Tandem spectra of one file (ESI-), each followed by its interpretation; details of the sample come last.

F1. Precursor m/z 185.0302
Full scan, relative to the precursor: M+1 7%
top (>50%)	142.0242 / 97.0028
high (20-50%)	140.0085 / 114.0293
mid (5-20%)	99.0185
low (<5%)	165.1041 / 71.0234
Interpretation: Tentative composition C5H5N4O4-. Estimated probability 0.80. It comes off at 6.3 min. CE 30.
Peaks: 71.0234 C2H3N2O- | 97.0028 C3HN2O2- loss of C2H4N2O2 | 99.0185 C3H3N2O2- loss of C2H2N2O2 | 114.0293 C3H4N3O2- loss of C2HNO2 | 140.0085 C4H2N3O3- loss of CH3NO | 142.0242 C4H4N3O3- loss of HNCO

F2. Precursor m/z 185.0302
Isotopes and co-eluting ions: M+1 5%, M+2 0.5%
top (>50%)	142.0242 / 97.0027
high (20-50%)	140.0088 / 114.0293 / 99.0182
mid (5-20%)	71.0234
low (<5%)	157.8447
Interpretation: Tentative composition C5H5N4O4-. Estimated probability 0.80. It comes off at 6.4 min. CE 30.
Peaks: 71.0234 C2H3N2O- | 97.0027 C3HN2O2- loss of C2H4N2O2 | 99.0182 C3H3N2O2- loss of C2H2N2O2 | 114.0293 C3H4N3O2- loss of C2HNO2 | 140.0088 C4H2N3O3- loss of CH3NO | 142.0242 C4H4N3O3- loss of HNCO

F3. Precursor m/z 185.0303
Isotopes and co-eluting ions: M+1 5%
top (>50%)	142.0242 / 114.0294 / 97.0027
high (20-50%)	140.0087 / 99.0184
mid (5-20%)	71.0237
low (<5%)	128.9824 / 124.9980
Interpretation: Tentative composition C5H5N4O4-. Estimated probability 0.80. It comes off at 6.4 min. CE 30.
Peaks: 71.0237 C2H3N2O- | 97.0027 C3HN2O2- loss of C2H4N2O2 | 99.0184 C3H3N2O2- loss of C2H2N2O2 | 114.0294 C3H4N3O2- loss of C2HNO2 | 140.0087 C4H2N3O3- loss of CH3NO | 142.0242 C4H4N3O3- loss of HNCO

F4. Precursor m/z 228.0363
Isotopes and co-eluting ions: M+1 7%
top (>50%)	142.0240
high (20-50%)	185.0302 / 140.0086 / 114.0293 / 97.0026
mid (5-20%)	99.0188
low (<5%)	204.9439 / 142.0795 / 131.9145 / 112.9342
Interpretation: Tentative composition C6H6N5O5-. Estimated probability 0.71. It comes off at 6.4 min. CE 30.
Peaks: 97.0026 C3HN2O2- | 99.0188 C3H3N2O2- | 114.0293 C3H4N3O2- | 140.0086 C4H2N3O3- loss of C2H4N2O2 | 142.0240 C4H4N3O3- loss of C2H2N2O2 | 185.0302 C5H5N4O4- loss of HNCO

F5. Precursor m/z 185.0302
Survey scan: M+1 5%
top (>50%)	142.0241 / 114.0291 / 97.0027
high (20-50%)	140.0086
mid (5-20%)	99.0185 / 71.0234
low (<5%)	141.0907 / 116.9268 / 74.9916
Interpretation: Tentative composition C5H5N4O4-. Estimated probability 0.80. It comes off at 6.5 min. CE 30.
Peaks: 71.0234 C2H3N2O- | 97.0027 C3HN2O2- loss of C2H4N2O2 | 99.0185 C3H3N2O2- loss of C2H2N2O2 | 114.0291 C3H4N3O2- loss of C2HNO2 | 140.0086 C4H2N3O3- loss of CH3NO | 142.0241 C4H4N3O3- loss of HNCO

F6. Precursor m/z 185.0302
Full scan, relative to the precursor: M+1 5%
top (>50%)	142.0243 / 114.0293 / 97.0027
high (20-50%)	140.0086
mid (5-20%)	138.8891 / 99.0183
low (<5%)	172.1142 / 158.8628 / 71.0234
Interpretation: Tentative composition C5H5N4O4-. Estimated probability 0.80. It comes off at 6.5 min. CE 30.
Peaks: 71.0234 C2H3N2O- | 97.0027 C3HN2O2- loss of C2H4N2O2 | 99.0183 C3H3N2O2- loss of C2H2N2O2 | 114.0293 C3H4N3O2- loss of C2HNO2 | 140.0086 C4H2N3O3- loss of CH3NO | 142.0243 C4H4N3O3- loss of HNCO

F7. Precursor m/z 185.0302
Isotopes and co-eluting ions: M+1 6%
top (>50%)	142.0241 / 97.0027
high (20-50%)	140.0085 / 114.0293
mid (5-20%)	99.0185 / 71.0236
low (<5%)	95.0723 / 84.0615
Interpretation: Tentative composition C5H5N4O4-. Estimated probability 0.80. It comes off at 6.6 min. CE 30.
Peaks: 71.0236 C2H3N2O- | 97.0027 C3HN2O2- loss of C2H4N2O2 | 99.0185 C3H3N2O2- loss of C2H2N2O2 | 114.0293 C3H4N3O2- loss of C2HNO2 | 140.0085 C4H2N3O3- loss of CH3NO | 142.0241 C4H4N3O3- loss of HNCO

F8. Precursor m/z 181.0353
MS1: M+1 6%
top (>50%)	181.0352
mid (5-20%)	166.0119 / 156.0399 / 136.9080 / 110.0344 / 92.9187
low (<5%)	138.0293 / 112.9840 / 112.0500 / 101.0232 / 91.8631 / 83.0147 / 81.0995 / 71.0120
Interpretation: Likely formula C6H6N4O3 ([M-H]-, ion C6H5N4O3-). Class: Imidazopyrimidines. Estimated probability 0.97. It comes off at 6.6 min. CE 30.
Chance of each structure for C6H6N4O3 [M-H]-: 7-Methyluric acid, Cn1c(=O)[nH]c2[nH]c(=O)[nH]c(=O)c21 30% | 9-Methyluric acid, Cn1c(=O)[nH]c2c(=O)[nH]c(=O)[nH]c21 16% | 3-hydroxy-9-methylpurine-2,6-dione, Cn1cnc2c(=O)[nH]c(=O)n(O)c21 7% | 5-methyl-3,7-dihydropurine-2,6,8-trione, CC12NC(=O)N=C1NC(=O)NC2=O 4% | 3-hydroxy-7-methylpurine-2,6-dione, Cn1cnc2c1c(=O)[nH]c(=O)n2O 4% | other 39%
Peaks: 71.0120 C3H3O2- | 83.0147 C4H3O2- loss of C2H2N4O | 110.0344 C4H4N3O- loss of C2HNO2 | 138.0293 C5H4N3O2- loss of HNCO | 181.0352 C6H5N4O3- (precursor)

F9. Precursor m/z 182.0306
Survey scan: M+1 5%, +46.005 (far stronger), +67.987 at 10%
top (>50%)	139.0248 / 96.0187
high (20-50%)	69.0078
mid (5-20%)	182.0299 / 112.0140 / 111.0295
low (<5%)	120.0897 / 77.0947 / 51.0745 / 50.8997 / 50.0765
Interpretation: Ion formula C5H4N5O3-; adduct and structure open. Estimated probability 1.00. It comes off at 6.7 min. CE 30.
Peaks: 69.0078 C2HN2O- | 96.0187 C3H2N3O- loss of C2H2N2O2 | 112.0140 C3H2N3O2- loss of C2H2N2O | 139.0248 C4H3N4O2- loss of HNCO | 182.0299 C5H4N5O3- (precursor)

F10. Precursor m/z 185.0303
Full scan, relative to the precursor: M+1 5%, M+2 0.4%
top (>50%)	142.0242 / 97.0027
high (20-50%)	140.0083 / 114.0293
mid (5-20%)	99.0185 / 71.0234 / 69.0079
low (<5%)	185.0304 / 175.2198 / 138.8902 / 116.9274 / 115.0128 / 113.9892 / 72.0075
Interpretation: Tentative composition C5H5N4O4-. Estimated probability 0.80. It comes off at 6.7 min. CE 30.
Peaks: 69.0079 C2HN2O- | 71.0234 C2H3N2O- | 97.0027 C3HN2O2- loss of C2H4N2O2 | 99.0185 C3H3N2O2- loss of C2H2N2O2 | 114.0293 C3H4N3O2- loss of C2HNO2 | 140.0083 C4H2N3O3- loss of CH3NO | 142.0242 C4H4N3O3- loss of HNCO | 185.0304 C5H5N4O4- (precursor)

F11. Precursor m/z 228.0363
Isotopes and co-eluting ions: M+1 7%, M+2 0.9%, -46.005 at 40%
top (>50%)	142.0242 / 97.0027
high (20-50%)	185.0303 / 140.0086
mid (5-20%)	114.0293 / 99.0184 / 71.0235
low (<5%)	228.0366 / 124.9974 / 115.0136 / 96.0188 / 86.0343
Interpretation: Tentative composition C6H6N5O5-. Estimated probability 0.71. It comes off at 6.7 min. CE 30.
Peaks: 71.0235 C2H3N2O- | 97.0027 C3HN2O2- | 99.0184 C3H3N2O2- | 114.0293 C3H4N3O2- | 140.0086 C4H2N3O3- loss of C2H4N2O2 | 142.0242 C4H4N3O3- loss of C2H2N2O2 | 185.0303 C5H5N4O4- loss of HNCO | 228.0366 C6H6N5O5- (precursor)

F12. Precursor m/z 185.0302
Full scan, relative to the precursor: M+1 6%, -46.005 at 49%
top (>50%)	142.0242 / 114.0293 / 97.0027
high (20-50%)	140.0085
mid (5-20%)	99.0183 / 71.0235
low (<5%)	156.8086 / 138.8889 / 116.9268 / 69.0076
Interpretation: Tentative composition C5H5N4O4-. Estimated probability 0.80. It comes off at 6.8 min. CE 30.
Peaks: 71.0235 C2H3N2O- | 97.0027 C3HN2O2- loss of C2H4N2O2 | 99.0183 C3H3N2O2- loss of C2H2N2O2 | 114.0293 C3H4N3O2- loss of C2HNO2 | 140.0085 C4H2N3O3- loss of CH3NO | 142.0242 C4H4N3O3- loss of HNCO

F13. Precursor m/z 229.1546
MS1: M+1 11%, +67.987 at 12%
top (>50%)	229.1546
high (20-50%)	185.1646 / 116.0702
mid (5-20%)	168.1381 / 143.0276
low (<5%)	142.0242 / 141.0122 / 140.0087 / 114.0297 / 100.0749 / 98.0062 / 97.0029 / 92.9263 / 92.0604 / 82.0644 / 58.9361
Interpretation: Likely formula C11H22N2O3 ([M-H]-, ion C11H21N2O3-). Class: Carboxylic acids and derivatives. Estimated probability 1.00. It comes off at 6.8 min. CE 30.
Peaks: 82.0644 C5H8N- | 97.0029 C3HN2O2- | 116.0702 C5H10NO2- | 168.1381 C10H18NO- loss of CH3NO2 | 185.1646 C10H21N2O- loss of CO2 | 229.1546 C11H21N2O3- (precursor)

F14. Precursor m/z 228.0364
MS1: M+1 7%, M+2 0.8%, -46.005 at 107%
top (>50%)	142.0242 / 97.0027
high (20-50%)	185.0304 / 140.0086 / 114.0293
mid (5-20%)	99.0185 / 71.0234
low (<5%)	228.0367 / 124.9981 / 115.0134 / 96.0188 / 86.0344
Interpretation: Tentative composition C6H6N5O5-. Estimated probability 0.71. It comes off at 6.8 min. CE 30.
Peaks: 71.0234 C2H3N2O- | 97.0027 C3HN2O2- | 99.0185 C3H3N2O2- | 114.0293 C3H4N3O2- | 140.0086 C4H2N3O3- loss of C2H4N2O2 | 142.0242 C4H4N3O3- loss of C2H2N2O2 | 185.0304 C5H5N4O4- loss of HNCO | 228.0367 C6H6N5O5- (precursor)

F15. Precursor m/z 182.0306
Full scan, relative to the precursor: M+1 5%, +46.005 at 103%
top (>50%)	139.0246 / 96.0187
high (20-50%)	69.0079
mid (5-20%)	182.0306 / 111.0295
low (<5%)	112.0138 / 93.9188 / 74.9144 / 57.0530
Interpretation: Ion formula C5H4N5O3-; adduct and structure open. Estimated probability 1.00. It comes off at 6.8 min. CE 30.
Peaks: 69.0079 C2HN2O- | 96.0187 C3H2N3O- loss of C2H2N2O2 | 139.0246 C4H3N4O2- loss of HNCO | 182.0306 C5H4N5O3- (precursor)

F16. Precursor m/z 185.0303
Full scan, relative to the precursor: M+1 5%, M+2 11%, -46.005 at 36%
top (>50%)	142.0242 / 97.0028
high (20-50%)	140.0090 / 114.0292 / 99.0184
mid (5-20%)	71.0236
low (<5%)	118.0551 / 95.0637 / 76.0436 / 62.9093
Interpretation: Tentative composition C5H5N4O4-. Estimated probability 0.80. It comes off at 6.8 min. CE 30.
Peaks: 71.0236 C2H3N2O- | 97.0028 C3HN2O2- loss of C2H4N2O2 | 99.0184 C3H3N2O2- loss of C2H2N2O2 | 114.0292 C3H4N3O2- loss of C2HNO2 | 140.0090 C4H2N3O3- loss of CH3NO | 142.0242 C4H4N3O3- loss of HNCO

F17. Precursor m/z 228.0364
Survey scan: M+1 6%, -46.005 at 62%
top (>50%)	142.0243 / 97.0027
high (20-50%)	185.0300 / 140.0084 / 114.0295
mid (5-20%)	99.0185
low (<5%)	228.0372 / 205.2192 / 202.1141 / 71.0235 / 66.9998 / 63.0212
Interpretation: Tentative composition C6H6N5O5-. Estimated probability 0.71. It comes off at 6.8 min. CE 30.
Peaks: 71.0235 C2H3N2O- | 97.0027 C3HN2O2- | 99.0185 C3H3N2O2- | 114.0295 C3H4N3O2- | 140.0084 C4H2N3O3- loss of C2H4N2O2 | 142.0243 C4H4N3O3- loss of C2H2N2O2 | 185.0300 C5H5N4O4- loss of HNCO | 228.0372 C6H6N5O5- (precursor)

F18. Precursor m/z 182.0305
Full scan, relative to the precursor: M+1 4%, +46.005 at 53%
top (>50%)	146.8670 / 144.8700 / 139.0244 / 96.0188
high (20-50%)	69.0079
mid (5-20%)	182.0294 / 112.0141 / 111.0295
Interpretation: Likely formula C5H5N5O3 ([M-H]-, ion C5H4N5O3-). Estimated probability 0.94. It comes off at 6.9 min. CE 30.
Chance of each structure for C5H5N5O3 [M-H]-: Spiroiminodihydantoin, NC1=NC2(NC(=O)NC2=O)C(=O)N1 20% | 5-amino-3,7-dihydropurine-2,6,8-trione, NC12NC(=O)N=C1NC(=O)NC2=O 9% | 2-amino-4-hydroxy-1,9-dihydropurine-6,8-dione, NC1=NC2(O)NC(=O)N=C2C(=O)N1 6% | other 65%
Peaks: 69.0079 C2HN2O- | 96.0188 C3H2N3O- loss of C2H2N2O2 | 112.0141 C3H2N3O2- loss of C2H2N2O | 139.0244 C4H3N4O2- loss of HNCO | 182.0294 C5H4N5O3- (precursor)

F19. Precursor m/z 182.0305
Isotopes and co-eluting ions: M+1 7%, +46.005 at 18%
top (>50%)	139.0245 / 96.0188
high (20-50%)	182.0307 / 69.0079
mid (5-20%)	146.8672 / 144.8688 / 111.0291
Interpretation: Likely formula C5H5N5O3 ([M-H]-, ion C5H4N5O3-). Estimated probability 0.99. It comes off at 7.0 min. CE 30.
Chance of each structure for C5H5N5O3 [M-H]-: Spiroiminodihydantoin, NC1=NC2(NC(=O)NC2=O)C(=O)N1 21% | 5-amino-3,7-dihydropurine-2,6,8-trione, NC12NC(=O)N=C1NC(=O)NC2=O 9% | 2-amino-4-hydroxy-1,9-dihydropurine-6,8-dione, NC1=NC2(O)NC(=O)N=C2C(=O)N1 6% | other 64%
Peaks: 69.0079 C2HN2O- | 96.0188 C3H2N3O- loss of C2H2N2O2 | 139.0245 C4H3N4O2- loss of HNCO | 182.0307 C5H4N5O3- (precursor)

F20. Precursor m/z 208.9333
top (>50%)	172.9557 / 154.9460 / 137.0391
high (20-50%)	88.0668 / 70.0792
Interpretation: Not annotated. It comes off at 7.3 min. CE 30.

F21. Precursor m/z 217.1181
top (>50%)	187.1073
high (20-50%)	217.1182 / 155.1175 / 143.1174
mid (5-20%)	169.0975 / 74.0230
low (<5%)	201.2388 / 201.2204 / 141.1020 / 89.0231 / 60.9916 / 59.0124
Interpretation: Likely formula C9H18N2O4 ([M-H]-, ion C9H17N2O4-). Class: Carboxylic acids and derivatives. Estimated probability 0.98. It comes off at 8.0 min. CE 30.
Chance of each structure for C9H18N2O4 [M-H]-: Leu-Ser, CC(C)CC(N)C(=O)NC(CO)C(=O)O 16% | isoleucylserine, CCC(C)C(N)C(=O)NC(CO)C(=O)O 11% | other 73%
Peaks: 74.0230 C2H4NO2- | 143.1174 C7H15N2O- loss of C2H2O3 | 155.1175 C8H15N2O- loss of CH2O3 | 169.0975 C8H13N2O2- loss of CH4O2 | 187.1073 C8H15N2O3- loss of CH2O | 217.1182 C9H17N2O4- (precursor)

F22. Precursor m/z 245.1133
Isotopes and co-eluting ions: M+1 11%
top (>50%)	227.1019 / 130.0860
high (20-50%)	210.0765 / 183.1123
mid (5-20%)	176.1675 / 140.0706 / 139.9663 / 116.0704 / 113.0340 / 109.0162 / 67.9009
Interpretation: Likely formula C10H18N2O5 ([M-H]-, ion C10H17N2O5-). Class: Carboxylic acids and derivatives. Estimated probability 0.99. It comes off at 8.2 min. CE 30.
Chance of each structure for C10H18N2O5 [M-H]-: aspartylleucine, CC(C)CC(NC(=O)C(N)CC(=O)O)C(=O)O 16% | Asp-Ile, CCC(C)C(NC(=O)C(N)CC(=O)O)C(=O)O 14% | other 70%
Peaks: 113.0340 C4H5N2O2- | 116.0704 C5H10NO2- | 130.0860 C6H12NO2- | 140.0706 C7H10NO2- | 183.1123 C9H15N2O2- loss of CH2O3 | 210.0765 C10H12NO4- loss of H2O + NH3 | 227.1019 C10H15N2O4- loss of H2O

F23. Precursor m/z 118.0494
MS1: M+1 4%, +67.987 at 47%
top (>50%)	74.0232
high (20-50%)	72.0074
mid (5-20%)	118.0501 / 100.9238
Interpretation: C4H9NO3, seen as [M-H]-; assigned to threonine, CC(O)C(N)C(=O)O. Class: Carboxylic acids and derivatives. Estimated probability 0.93. It comes off at 8.4 min. CE 30.
Chance of each structure for C4H9NO3 [M-H]-: threonine, CC(O)C(N)C(=O)O 93% | other 7%
Peaks: 72.0074 C2H2NO2- loss of C2H6O | 74.0232 C2H4NO2- glycinate | 118.0501 C4H8NO3- (precursor)

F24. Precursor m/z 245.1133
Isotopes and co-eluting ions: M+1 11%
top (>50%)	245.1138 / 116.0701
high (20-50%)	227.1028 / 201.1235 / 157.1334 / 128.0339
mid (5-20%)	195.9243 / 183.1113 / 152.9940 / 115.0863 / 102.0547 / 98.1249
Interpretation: Putatively Val-Glu (C10H18N2O5, [M-H]-): CC(C)C(N)C(=O)NC(CCC(=O)O)C(=O)O. (Organic acids and derivatives / Carboxylic acids and derivatives). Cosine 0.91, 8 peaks. It comes off at 8.4 min. CE 30.
Peaks: 102.0547 C4H8NO2- | 115.0863 C5H11N2O- (*NC(=O)C(N)C(C)C) | 116.0701 C5H10NO2- | 128.0339 C5H6NO3- | 157.1334 C8H17N2O- loss of C2O4 | 183.1113 C9H15N2O2- loss of CH2O3 | 201.1235 C9H17N2O3- loss of CO2 | 227.1028 C10H15N2O4- loss of H2O | 245.1138 C10H17N2O5- (precursor)

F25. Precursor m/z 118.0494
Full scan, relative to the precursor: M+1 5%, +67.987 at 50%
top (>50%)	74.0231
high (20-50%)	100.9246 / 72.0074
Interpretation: C4H9NO3, seen as [M-H]-; assigned to threonine, CC(O)C(N)C(=O)O. Class: Carboxylic acids and derivatives. Estimated probability 0.92. It comes off at 8.5 min. CE 30.
Chance of each structure for C4H9NO3 [M-H]-: threonine, CC(O)C(N)C(=O)O 92% | other 8%
Peaks: 72.0074 C2H2NO2- loss of C2H6O | 74.0231 C2H4NO2- glycinate

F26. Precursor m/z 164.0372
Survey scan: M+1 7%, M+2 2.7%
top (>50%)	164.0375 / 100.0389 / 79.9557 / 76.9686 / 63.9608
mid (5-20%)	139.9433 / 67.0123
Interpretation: C5H11NO3S, seen as [M-H]-; assigned to Methionine sulfoxide, C[S+]([O-])CCC(N)C(=O)O. Class: Carboxylic acids and derivatives. Estimated probability 0.96. It comes off at 8.7 min. CE 30.
Chance of each structure for C5H11NO3S [M-H]-: Methionine sulfoxide, C[S+]([O-])CCC(N)C(=O)O 96% | other 4%
Peaks: 76.9686 CHO2S- loss of C4H9NO | 100.0389 C4H6NO2- (*CCC(N)C(=O)O) | 164.0375 C5H10NO3S- (precursor)

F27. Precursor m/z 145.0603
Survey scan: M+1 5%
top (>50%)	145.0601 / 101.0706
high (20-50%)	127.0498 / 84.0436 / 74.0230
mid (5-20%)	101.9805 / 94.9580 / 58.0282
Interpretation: Ion formula C5H9N2O3-; adduct and structure open. Class: Carboxylic acids and derivatives. Possibly formed in the source. Estimated probability 1.00. It comes off at 8.8 min. CE 30.
Peaks: 58.0282 C2H4NO- loss of C3H5NO2 | 74.0230 C2H4NO2- loss of C3H5NO | 84.0436 C4H6NO- loss of CH3NO2 | 101.0706 C4H9N2O- loss of CO2 | 127.0498 C5H7N2O2- loss of H2O | 145.0601 C5H9N2O3- (precursor)

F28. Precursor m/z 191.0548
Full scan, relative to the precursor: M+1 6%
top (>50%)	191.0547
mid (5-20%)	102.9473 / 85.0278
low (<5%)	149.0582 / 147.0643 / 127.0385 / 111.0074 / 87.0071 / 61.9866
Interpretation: Ion formula C7H11O6-; adduct and structure open. Class: Organooxygen compounds. Estimated probability 1.00. It comes off at 8.8 min. CE 30.
Peaks: 85.0278 C4H5O2- | 87.0071 C3H3O3- | 111.0074 C5H3O3- loss of C2H8O3 | 127.0385 C6H7O3- loss of CH2O2 + H2O | 147.0643 C6H11O4- loss of CO2 | 191.0547 C7H11O6- (precursor)

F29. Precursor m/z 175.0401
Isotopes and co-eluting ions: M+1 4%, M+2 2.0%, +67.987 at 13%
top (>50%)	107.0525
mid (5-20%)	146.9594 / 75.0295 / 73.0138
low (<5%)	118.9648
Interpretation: No annotation. It comes off at 8.8 min. CE 30.

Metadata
Organism or sample type: Homo sapiens
Mass spectrometer: Thermo Q Exactive Plus Orbitrap
Material: jejunum lumen supernatant
Time: time point 19
Method: HILIC, negative mode
Sample: factor: Time point 19
Project: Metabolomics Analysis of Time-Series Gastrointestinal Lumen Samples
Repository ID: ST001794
